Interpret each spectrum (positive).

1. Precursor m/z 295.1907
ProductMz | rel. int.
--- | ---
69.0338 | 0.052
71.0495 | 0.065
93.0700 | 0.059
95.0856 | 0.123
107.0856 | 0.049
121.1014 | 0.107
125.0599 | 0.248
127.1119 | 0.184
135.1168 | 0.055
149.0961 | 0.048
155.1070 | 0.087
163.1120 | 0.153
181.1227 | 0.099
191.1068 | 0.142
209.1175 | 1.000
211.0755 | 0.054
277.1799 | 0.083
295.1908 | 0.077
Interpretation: Ion formula C17H27O4+; adduct and structure open. Estimated probability 1.00. Elutes at 3.5 min.
Peak assignments: 69.0338 C4H5O+; 71.0495 C4H7O+; 93.0700 C7H9+; 95.0856 C7H11+; 107.0856 C8H11+; 121.1014 C9H13+; 125.0599 C7H9O2+; 127.1119 C8H15O+; 135.1168 C10H15+; 149.0961 C10H13O+; 155.1070 C9H15O2+; 163.1120 C11H15O+; 181.1227 C11H17O2+; 191.1068 C12H15O2+; 209.1175 C12H17O3+ (C5H10O lost); 277.1799 C17H25O3+ (H2O lost); 295.1908 C17H27O4+ precursor

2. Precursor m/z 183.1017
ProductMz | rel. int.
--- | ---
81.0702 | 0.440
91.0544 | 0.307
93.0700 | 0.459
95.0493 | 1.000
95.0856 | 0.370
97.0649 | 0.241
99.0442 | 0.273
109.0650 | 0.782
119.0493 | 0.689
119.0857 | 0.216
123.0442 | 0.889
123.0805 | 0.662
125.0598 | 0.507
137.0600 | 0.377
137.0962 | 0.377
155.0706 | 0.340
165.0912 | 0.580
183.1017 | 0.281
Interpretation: Ion formula C10H15O3+; adduct and structure open. Estimated probability 0.98. Elutes at 3.5 min.
Peak assignments: 81.0702 C6H9+; 91.0544 C7H7+ (C3H8O3 lost); 93.0700 C7H9+ (C3H6O3 lost); 95.0493 C6H7O+ (C4H8O2 lost); 95.0856 C7H11+ (C3H4O3 lost); 97.0649 C6H9O+ (C4H6O2 lost); 99.0442 C5H7O2+ (C5H8O lost); 109.0650 C7H9O+ (C3H6O2 lost); 119.0493 C8H7O+ (C2H8O2 lost); 119.0857 C9H11+ (CH2O2 + H2O lost); 123.0442 C7H7O2+ (C3H8O lost); 123.0805 C8H11O+ (C2H4O2 lost); 125.0598 C7H9O2+ (C3H6O lost); 137.0600 C8H9O2+ (C2H6O lost); 137.0962 C9H13O+ (CH2O2 lost); 155.0706 C8H11O3+ (C2H4 lost); 165.0912 C10H13O2+ (H2O lost); 183.1017 C10H15O3+ precursor

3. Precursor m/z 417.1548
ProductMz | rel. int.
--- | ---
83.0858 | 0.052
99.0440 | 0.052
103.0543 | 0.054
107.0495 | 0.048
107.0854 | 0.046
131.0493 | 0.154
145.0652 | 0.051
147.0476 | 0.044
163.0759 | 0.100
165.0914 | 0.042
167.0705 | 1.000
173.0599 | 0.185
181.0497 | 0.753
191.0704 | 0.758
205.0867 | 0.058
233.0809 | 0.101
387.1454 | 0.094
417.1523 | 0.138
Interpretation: Ion formula C22H25O8+; adduct and structure open. Class: Furanoid lignans. Estimated probability 0.97. Elutes at 3.5 min.
Peak assignments: 83.0858 C6H11+; 99.0440 C5H7O2+; 103.0543 C8H7+; 107.0495 C7H7O+; 107.0854 C8H11+; 131.0493 C9H7O+; 145.0652 C10H9O+; 163.0759 C10H11O2+; 165.0914 C10H13O2+; 167.0705 C9H11O3+; 173.0599 C11H9O2+; 181.0497 C9H9O4+; 191.0704 C11H11O3+; 205.0867 C12H13O3+; 233.0809 C13H13O4+; 387.1454 C21H23O7+ (CH2O lost); 417.1523 C22H25O8+ precursor

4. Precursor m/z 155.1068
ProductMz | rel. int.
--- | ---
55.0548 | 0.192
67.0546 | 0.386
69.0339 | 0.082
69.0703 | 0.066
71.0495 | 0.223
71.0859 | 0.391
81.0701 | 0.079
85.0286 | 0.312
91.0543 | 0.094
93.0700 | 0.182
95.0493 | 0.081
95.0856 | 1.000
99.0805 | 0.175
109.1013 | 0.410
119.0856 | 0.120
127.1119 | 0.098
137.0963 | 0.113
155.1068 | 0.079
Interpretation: Ion formula C9H15O2+; adduct and structure open. Estimated probability 1.00. Elutes at 3.5 min.
Peak assignments: 55.0548 C4H7+; 67.0546 C5H7+ (C4H8O2 lost); 69.0339 C4H5O+ (C5H10O lost); 69.0703 C5H9+ (C4H6O2 lost); 71.0495 C4H7O+ (C5H8O lost); 71.0859 C5H11+ (C4H4O2 lost); 81.0701 C6H9+ (C3H6O2 lost); 85.0286 C4H5O2+ (C5H10 lost); 91.0543 C7H7+ (C2H8O2 lost); 93.0700 C7H9+ (C2H6O2 lost); 95.0493 C6H7O+ (C3H8O lost); 95.0856 C7H11+ (C2H4O2 lost); 99.0805 C6H11O+ (C3H4O lost); 109.1013 C8H13+ (CH2O2 lost); 119.0856 C9H11+ (2 H2O lost); 127.1119 C8H15O+ (CO lost); 137.0963 C9H13O+ (H2O lost); 155.1068 C9H15O2+ precursor

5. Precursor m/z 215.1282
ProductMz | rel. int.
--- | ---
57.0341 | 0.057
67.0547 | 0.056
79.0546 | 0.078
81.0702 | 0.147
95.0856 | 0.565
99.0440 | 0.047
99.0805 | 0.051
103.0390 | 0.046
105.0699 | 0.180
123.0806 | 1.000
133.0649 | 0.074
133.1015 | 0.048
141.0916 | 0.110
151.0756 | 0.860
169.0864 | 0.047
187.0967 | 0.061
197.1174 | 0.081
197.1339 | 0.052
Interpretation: Ion formula C11H19O4+; adduct and structure open. Estimated probability 0.99. Elutes at 3.6 min.
Peak assignments: 57.0341 C3H5O+; 67.0547 C5H7+; 79.0546 C6H7+; 81.0702 C6H9+; 95.0856 C7H11+; 99.0440 C5H7O2+; 99.0805 C6H11O+; 103.0390 C4H7O3+; 105.0699 C8H9+; 123.0806 C8H11O+ (C3H8O3 lost); 133.0649 C9H9O+ (C2H10O3 lost); 133.1015 C10H13+ (CH6O4 lost); 141.0916 C8H13O2+ (C3H6O2 lost); 151.0756 C9H11O2+ (C2H8O2 lost); 169.0864 C9H13O3+ (C2H6O lost); 187.0967 C9H15O4+ (C2H4 lost); 197.1174 C11H17O3+ (H2O lost)

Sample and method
Organism: Homo sapiens
Acquired on: Q Exactive
This injection: material: skin swab
Study: Pharm vs Control Skin study
Repository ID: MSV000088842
